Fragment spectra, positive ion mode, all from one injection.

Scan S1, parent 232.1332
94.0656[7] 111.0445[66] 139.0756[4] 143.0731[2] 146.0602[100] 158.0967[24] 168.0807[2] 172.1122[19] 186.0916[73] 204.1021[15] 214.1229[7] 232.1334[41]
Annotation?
Ion C14H18NO2+, likely [M+H]+ of C14H17NO2; structure open. RT = 8.6 min.
Peaks:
94.0656 C6H8N+
111.0445 C6H7O2+
146.0602 C9H8NO+ (C5H10O lost)
158.0967 C11H12N+ (C3H6O2 lost)
172.1122 C12H14N+ (C2H4O2 lost)
186.0916 C12H12NO+ (C2H6O lost)
204.1021 C12H14NO2+ (C2H4 lost)
214.1229 C14H16NO+ (H2O lost)
232.1334 C14H18NO2+ (precursor)

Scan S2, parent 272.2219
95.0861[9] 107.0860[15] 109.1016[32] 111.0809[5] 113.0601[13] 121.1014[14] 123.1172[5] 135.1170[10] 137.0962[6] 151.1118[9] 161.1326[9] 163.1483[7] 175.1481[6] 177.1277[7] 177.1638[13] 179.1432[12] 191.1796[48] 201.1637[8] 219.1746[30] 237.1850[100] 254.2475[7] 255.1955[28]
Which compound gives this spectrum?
Ion C15H30NO3+, likely [M+NH4]+ of C15H26O3; structure open. RT = 9.2 min.
Peaks:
95.0861 C7H11+
107.0860 C8H11+
109.1016 C8H13+
111.0809 C7H11O+
113.0601 C6H9O2+
121.1014 C9H13+
123.1172 C9H15+
135.1170 C10H15+
137.0962 C9H13O+
161.1326 C12H17+
163.1483 C12H19+
175.1481 C13H19+ (C2H11NO3 lost)
177.1277 C12H17O+ (C3H13NO2 lost)
177.1638 C13H21+ (C2H9NO3 lost)
179.1432 C12H19O+ (C3H11NO2 lost)
191.1796 C14H23+ (CH7NO3 lost)
201.1637 C15H21+ (H9NO3 lost)
219.1746 C15H23O+ (2 H2O + NH3 lost)
237.1850 C15H25O2+ (H2O + NH3 lost)
255.1955 C15H27O3+ (NH3 lost)

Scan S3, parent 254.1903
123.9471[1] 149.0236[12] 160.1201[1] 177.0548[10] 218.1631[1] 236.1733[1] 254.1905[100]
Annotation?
Unknown. RT = 8.9 min

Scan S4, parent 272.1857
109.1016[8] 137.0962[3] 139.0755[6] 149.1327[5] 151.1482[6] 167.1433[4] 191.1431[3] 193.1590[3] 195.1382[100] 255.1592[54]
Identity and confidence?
Ion formula C14H26NO4+; adduct and structure open. RT = 8.4 min.
Peaks:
109.1016 C8H13+
139.0755 C8H11O2+
149.1327 C11H17+
151.1482 C11H19+
195.1382 C12H19O2+ (C2H7NO2 lost)
255.1592 C14H23O4+ (NH3 lost)

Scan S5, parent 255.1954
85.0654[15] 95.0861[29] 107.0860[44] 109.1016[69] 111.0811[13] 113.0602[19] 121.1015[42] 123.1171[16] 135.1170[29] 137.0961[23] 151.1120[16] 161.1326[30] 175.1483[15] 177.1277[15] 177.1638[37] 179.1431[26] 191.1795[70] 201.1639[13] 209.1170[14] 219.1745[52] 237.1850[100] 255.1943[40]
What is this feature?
Ion formula C15H27O3+; adduct and structure open. RT = 9.2 min.
Peaks:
85.0654 C5H9O+
95.0861 C7H11+
107.0860 C8H11+
109.1016 C8H13+
111.0811 C7H11O+
113.0602 C6H9O2+
121.1015 C9H13+
123.1171 C9H15+
135.1170 C10H15+
137.0961 C9H13O+
151.1120 C10H15O+
161.1326 C12H17+ (C3H10O3 lost)
175.1483 C13H19+ (C2H8O3 lost)
177.1277 C12H17O+ (C3H10O2 lost)
177.1638 C13H21+ (C2H6O3 lost)
179.1431 C12H19O+ (C3H8O2 lost)
191.1795 C14H23+ (CH2O2 + H2O lost)
201.1639 C15H21+ (3 H2O lost)
219.1745 C15H23O+ (2 H2O lost)
237.1850 C15H25O2+ (H2O lost)
255.1943 C15H27O3+ (precursor)

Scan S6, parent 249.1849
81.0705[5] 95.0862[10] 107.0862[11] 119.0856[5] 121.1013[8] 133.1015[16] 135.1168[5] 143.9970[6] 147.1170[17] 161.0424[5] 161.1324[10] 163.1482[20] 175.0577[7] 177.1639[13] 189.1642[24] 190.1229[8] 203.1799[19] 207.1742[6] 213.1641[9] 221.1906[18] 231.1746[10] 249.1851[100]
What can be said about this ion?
Ion formula C16H25O2+; adduct and structure open. RT = 8.9 min.
Peaks:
81.0705 C6H9+
95.0862 C7H11+
107.0862 C8H11+
119.0856 C9H11+
121.1013 C9H13+
133.1015 C10H13+
135.1168 C10H15+
147.1170 C11H15+
161.1324 C12H17+ (C4H8O2 lost)
163.1482 C12H19+ (C4H6O2 lost)
177.1639 C13H21+ (C3H4O2 lost)
189.1642 C14H21+ (C2H4O2 lost)
203.1799 C15H23+ (CH2O2 lost)
207.1742 C14H23O+ (C2H2O lost)
213.1641 C16H21+ (2 H2O lost)
221.1906 C15H25O+ (CO lost)
231.1746 C16H23O+ (H2O lost)
249.1851 C16H25O2+ (precursor)

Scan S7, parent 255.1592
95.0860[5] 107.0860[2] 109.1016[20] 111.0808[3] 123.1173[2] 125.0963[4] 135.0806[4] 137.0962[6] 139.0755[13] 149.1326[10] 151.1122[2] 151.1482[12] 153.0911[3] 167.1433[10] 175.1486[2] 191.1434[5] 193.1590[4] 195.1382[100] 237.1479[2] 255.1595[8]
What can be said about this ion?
Ion formula C14H23O4+; adduct and structure open. RT = 8.4 min.
Peaks:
95.0860 C7H11+
109.1016 C8H13+
125.0963 C8H13O+
135.0806 C9H11O+
137.0962 C9H13O+
139.0755 C8H11O2+
149.1326 C11H17+
151.1482 C11H19+
167.1433 C11H19O+ (C3H4O3 lost)
191.1434 C13H19O+ (CH2O2 + H2O lost)
195.1382 C12H19O2+ (C2H4O2 lost)
255.1595 C14H23O4+ (precursor)

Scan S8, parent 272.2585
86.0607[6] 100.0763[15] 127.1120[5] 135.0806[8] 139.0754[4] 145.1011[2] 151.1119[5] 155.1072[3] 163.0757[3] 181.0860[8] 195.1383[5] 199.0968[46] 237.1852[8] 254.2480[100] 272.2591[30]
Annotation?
Ion C16H34NO2+, likely [M+H]+ of C16H33NO2; structure open. RT = 9.1 min.
Peaks:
86.0607 C4H8NO+
100.0763 C5H10NO+
127.1120 C8H15O+
254.2480 C16H32NO+ (H2O lost)
272.2591 C16H34NO2+ (precursor)

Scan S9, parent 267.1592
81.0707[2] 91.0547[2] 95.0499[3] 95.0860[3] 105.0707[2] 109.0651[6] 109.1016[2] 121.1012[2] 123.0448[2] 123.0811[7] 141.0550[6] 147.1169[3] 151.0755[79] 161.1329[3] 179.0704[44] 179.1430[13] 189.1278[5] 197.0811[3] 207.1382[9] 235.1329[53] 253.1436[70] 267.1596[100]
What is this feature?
Ion C15H23O4+, likely [M+H]+ of C15H22O4; structure open. RT = 9.1 min.
Peaks:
95.0499 C6H7O+
95.0860 C7H11+
109.0651 C7H9O+
123.0811 C8H11O+
141.0550 C7H9O3+
151.0755 C9H11O2+
179.0704 C10H11O3+ (C5H12O lost)
179.1430 C12H19O+ (C3H4O3 lost)
189.1278 C13H17O+ (C2H6O3 lost)
207.1382 C13H19O2+ (C2H4O2 lost)
235.1329 C14H19O3+ (CH4O lost)
253.1436 C14H21O4+ (CH2 lost)
267.1596 C15H23O4+ (precursor)

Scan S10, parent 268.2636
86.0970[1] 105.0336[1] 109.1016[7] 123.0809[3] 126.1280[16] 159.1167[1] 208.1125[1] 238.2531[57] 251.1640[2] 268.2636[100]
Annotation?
Ion formula C17H34NO+; adduct and structure open. RT = 8.4 min.
Peaks:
109.1016 C8H13+
123.0809 C8H11O+
126.1280 C8H16N+
238.2531 C16H32N+ (CH2O lost)
268.2636 C17H34NO+ (precursor)

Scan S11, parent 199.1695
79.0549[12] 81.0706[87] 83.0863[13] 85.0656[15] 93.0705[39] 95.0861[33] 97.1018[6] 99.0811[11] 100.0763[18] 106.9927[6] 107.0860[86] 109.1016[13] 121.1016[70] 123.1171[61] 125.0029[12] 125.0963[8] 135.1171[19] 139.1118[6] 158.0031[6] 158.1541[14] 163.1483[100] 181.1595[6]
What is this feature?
Ion formula C12H23O2+; adduct and structure open. RT = 8.4 min.
Peaks:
79.0549 C6H7+
81.0706 C6H9+
83.0863 C6H11+
85.0656 C5H9O+
93.0705 C7H9+
95.0861 C7H11+
97.1018 C7H13+
99.0811 C6H11O+
107.0860 C8H11+ (C4H12O2 lost)
109.1016 C8H13+ (C4H10O2 lost)
121.1016 C9H13+ (C3H10O2 lost)
123.1171 C9H15+ (C3H8O2 lost)
125.0963 C8H13O+ (C4H10O lost)
135.1171 C10H15+ (C2H8O2 lost)
139.1118 C9H15O+ (C3H8O lost)
163.1483 C12H19+ (2 H2O lost)
181.1595 C12H21O+ (H2O lost)

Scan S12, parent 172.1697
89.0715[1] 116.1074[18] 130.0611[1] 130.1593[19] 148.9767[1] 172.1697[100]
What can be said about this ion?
Ion C10H22NO+, likely [M+H]+ of C10H21NO; structure open. Class: Carboxylic acids and derivatives. RT = 8.3 min.
Peaks:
116.1074 C6H14NO+ (C4H8 lost)
130.1593 C8H20N+ (C2H2O lost)
172.1697 C10H22NO+ (precursor)
Chance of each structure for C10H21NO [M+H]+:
0.17 N,N-Dibutylacetamide, CCCCN(CCCC)C(C)=O
0.83 none of these

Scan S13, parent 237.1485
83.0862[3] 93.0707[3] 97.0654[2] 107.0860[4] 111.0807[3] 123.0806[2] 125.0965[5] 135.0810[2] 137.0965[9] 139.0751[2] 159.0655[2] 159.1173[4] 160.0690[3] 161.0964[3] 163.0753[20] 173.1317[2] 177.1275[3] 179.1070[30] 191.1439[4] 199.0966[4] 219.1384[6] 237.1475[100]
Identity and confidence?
Unknown. RT = 8.6 min

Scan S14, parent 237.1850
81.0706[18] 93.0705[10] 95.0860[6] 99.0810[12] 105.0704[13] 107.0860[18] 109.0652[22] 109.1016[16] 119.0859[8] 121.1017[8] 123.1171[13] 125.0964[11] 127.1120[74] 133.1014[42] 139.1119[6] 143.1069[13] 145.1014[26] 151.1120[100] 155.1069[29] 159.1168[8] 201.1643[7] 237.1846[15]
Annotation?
Ion formula C15H25O2+; adduct and structure open. RT = 8.8 min.
Peaks:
81.0706 C6H9+
93.0705 C7H9+
95.0860 C7H11+
99.0810 C6H11O+
105.0704 C8H9+
107.0860 C8H11+
109.0652 C7H9O+
109.1016 C8H13+
119.0859 C9H11+
121.1017 C9H13+
123.1171 C9H15+
125.0964 C8H13O+
127.1120 C8H15O+
133.1014 C10H13+
139.1119 C9H15O+ (C6H10O lost)
143.1069 C8H15O2+ (C7H10 lost)
151.1120 C10H15O+ (C5H10O lost)
155.1069 C9H15O2+ (C6H10 lost)
159.1168 C12H15+ (C3H10O2 lost)
201.1643 C15H21+ (2 H2O lost)
237.1846 C15H25O2+ (precursor)

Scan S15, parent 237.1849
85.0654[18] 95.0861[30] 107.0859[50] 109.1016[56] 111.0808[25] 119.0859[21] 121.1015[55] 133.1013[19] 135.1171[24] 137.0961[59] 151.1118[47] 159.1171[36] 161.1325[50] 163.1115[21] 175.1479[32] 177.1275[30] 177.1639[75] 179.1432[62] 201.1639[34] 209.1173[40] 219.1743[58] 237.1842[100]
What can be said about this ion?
Ion formula C15H25O2+; adduct and structure open. Class: Prenol lipids. RT = 9.2 min.
Peaks:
85.0654 C5H9O+
95.0861 C7H11+
107.0859 C8H11+
109.1016 C8H13+
111.0808 C7H11O+
119.0859 C9H11+
121.1015 C9H13+
133.1013 C10H13+
135.1171 C10H15+
137.0961 C9H13O+
151.1118 C10H15O+ (C5H10O lost)
159.1171 C12H15+ (C3H10O2 lost)
161.1325 C12H17+ (C3H8O2 lost)
163.1115 C11H15O+ (C4H10O lost)
175.1479 C13H19+ (C2H6O2 lost)
177.1275 C12H17O+ (C3H8O lost)
177.1639 C13H21+ (C2H4O2 lost)
179.1432 C12H19O+ (C3H6O lost)
201.1639 C15H21+ (2 H2O lost)
219.1743 C15H23O+ (H2O lost)
237.1842 C15H25O2+ (precursor)

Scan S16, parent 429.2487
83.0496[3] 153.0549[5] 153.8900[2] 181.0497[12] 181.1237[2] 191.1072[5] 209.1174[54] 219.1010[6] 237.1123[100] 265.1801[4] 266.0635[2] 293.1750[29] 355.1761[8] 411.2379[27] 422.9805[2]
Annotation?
Ion formula C22H37O8+; adduct and structure open. RT = 8.2 min.
Peaks:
153.0549 C8H9O3+
181.0497 C9H9O4+
191.1072 C12H15O2+
209.1174 C12H17O3+
237.1123 C13H17O4+
265.1801 C16H25O3+
293.1750 C17H25O4+
355.1761 C18H27O7+ (C4H10O lost)
411.2379 C22H35O7+ (H2O lost)

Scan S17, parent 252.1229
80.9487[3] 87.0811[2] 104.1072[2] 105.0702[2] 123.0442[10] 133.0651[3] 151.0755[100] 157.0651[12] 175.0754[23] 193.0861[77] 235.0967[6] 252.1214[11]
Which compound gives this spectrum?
Ion formula C13H18NO4+; adduct and structure open. Class: Phenol esters. RT = 9.2 min.
Peaks:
123.0442 C7H7O2+
151.0755 C9H11O2+
157.0651 C11H9O+ (C2H9NO3 lost)
175.0754 C11H11O2+ (C2H7NO2 lost)
193.0861 C11H13O3+ (C2H5NO lost)
235.0967 C13H15O4+ (NH3 lost)
252.1214 C13H18NO4+ (precursor)

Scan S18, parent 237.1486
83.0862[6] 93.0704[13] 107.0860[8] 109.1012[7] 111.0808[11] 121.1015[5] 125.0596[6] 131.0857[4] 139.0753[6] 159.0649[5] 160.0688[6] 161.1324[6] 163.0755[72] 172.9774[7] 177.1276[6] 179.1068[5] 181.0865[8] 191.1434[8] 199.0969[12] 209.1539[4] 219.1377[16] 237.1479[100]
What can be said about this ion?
Ion formula C14H21O3+; adduct and structure open. RT = 8.3 min.
Peaks:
83.0862 C6H11+
93.0704 C7H9+
107.0860 C8H11+
109.1012 C8H13+
111.0808 C7H11O+
121.1015 C9H13+
125.0596 C7H9O2+
131.0857 C10H11+
139.0753 C8H11O2+ (C6H10O lost)
161.1324 C12H17+ (C2H4O3 lost)
163.0755 C10H11O2+ (C4H10O lost)
177.1276 C12H17O+ (C2H4O2 lost)
179.1068 C11H15O2+ (C3H6O lost)
181.0865 C10H13O3+ (C4H8 lost)
191.1434 C13H19O+ (CH2O2 lost)
209.1539 C13H21O2+ (CO lost)
219.1377 C14H19O2+ (H2O lost)
237.1479 C14H21O3+ (precursor)

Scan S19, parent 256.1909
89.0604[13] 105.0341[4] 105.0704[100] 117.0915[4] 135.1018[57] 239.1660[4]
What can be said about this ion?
Ion formula C14H26NO3+; adduct and structure open. Class: Benzene and substituted derivatives. RT = 9.0 min.
Peaks:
105.0704 C8H9+
135.1018 C6H15O3+

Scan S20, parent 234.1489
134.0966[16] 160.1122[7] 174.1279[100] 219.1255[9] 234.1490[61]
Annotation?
Ion formula C14H20NO2+; adduct and structure open. RT = 8.9 min.
Peaks:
134.0966 C9H12N+
160.1122 C11H14N+ (C3H6O2 lost)
174.1279 C12H16N+ (C2H4O2 lost)
234.1490 C14H20NO2+ (precursor)

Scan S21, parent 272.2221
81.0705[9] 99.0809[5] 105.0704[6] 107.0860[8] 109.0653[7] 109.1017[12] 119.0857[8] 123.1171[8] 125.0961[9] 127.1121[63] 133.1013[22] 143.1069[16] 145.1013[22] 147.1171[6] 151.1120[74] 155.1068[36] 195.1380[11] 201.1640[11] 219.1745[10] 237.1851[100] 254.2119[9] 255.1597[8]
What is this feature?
Ion C15H30NO3+, likely [M+NH4]+ of C15H26O3; structure open. RT = 8.8 min.
Peaks:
81.0705 C6H9+
99.0809 C6H11O+
105.0704 C8H9+
107.0860 C8H11+
109.0653 C7H9O+
109.1017 C8H13+
119.0857 C9H11+
123.1171 C9H15+
125.0961 C8H13O+
127.1121 C8H15O+
133.1013 C10H13+
143.1069 C8H15O2+
145.1013 C11H13+
147.1171 C11H15+
155.1068 C9H15O2+
195.1380 C12H19O2+ (C3H11NO lost)
201.1640 C15H21+ (H9NO3 lost)
219.1745 C15H23O+ (2 H2O + NH3 lost)
237.1851 C15H25O2+ (H2O + NH3 lost)
254.2119 C15H28NO2+ (H2O lost)

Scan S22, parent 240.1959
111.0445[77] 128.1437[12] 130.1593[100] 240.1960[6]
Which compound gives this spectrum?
Ion C14H26NO2+, likely [M+H]+ of C14H25NO2; structure open. RT = 8.7 min.
Peaks:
111.0445 C6H7O2+
128.1437 C8H18N+
130.1593 C8H20N+
240.1960 C14H26NO2+ (precursor)
Chance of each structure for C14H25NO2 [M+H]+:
0.45 [5-[(octylamino)methyl]furan-2-yl]methanol, CCCCCCCCNCc1ccc(CO)o1
0.24 [5-[(dibutylamino)methyl]furan-2-yl]methanol, CCCCN(CCCC)Cc1ccc(CO)o1
0.04 [5-[[bis(2-methylpropyl)amino]methyl]furan-2-yl]methanol, CC(C)CN(Cc1ccc(CO)o1)CC(C)C
0.27 none of these

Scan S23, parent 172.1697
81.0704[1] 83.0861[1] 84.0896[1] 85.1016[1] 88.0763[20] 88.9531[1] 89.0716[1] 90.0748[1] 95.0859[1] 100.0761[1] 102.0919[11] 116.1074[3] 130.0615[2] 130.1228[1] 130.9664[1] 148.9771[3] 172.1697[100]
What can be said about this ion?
Ion C10H22NO+, likely [M+H]+ of C10H21NO; structure open. RT = 9.0 min.
Peaks:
85.1016 C6H13+ (C4H9NO lost)
88.0763 C4H10NO+ (C6H12 lost)
95.0859 C7H11+ (C3H11NO lost)
100.0761 C5H10NO+ (C5H12 lost)
102.0919 C5H12NO+ (C5H10 lost)
116.1074 C6H14NO+ (C4H8 lost)
172.1697 C10H22NO+ (precursor)
Chance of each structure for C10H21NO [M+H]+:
0.12 Decanamide, CCCCCCCCCC(N)=O
0.07 N,N-Dimethyloctanamide, CCCCCCCC(=O)N(C)C
0.81 none of these

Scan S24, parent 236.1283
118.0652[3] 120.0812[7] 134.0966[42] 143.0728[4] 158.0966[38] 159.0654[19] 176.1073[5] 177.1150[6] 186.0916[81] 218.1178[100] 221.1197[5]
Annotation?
Ion C13H18NO3+, likely [M+H]+ of C13H17NO3; structure open. RT = 9.1 min.
Peaks:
120.0812 C8H10N+
134.0966 C9H12N+
158.0966 C11H12N+ (C2H6O3 lost)
176.1073 C11H14NO+ (C2H4O2 lost)
186.0916 C12H12NO+ (CH6O2 lost)
218.1178 C13H16NO2+ (H2O lost)

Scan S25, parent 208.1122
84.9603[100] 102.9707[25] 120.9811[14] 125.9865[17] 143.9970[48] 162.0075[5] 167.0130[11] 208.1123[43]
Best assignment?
Not annotated. RT = 8.3 min

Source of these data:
Source given for the study: environmental samples
Instrument: Q Exactive
Preparation in this study: Solid-phase extraction (PPL) of seawater DOM; 2D-LC with first-dimension fractionation, then reversed-phase LC-MS/MS on Q Exactive, acidic and basic conditions.
Material: seawater dissolved organic matter
Setting: surface seawater, pier
Method: acidic mobile phase
Project: 2D-DOM I
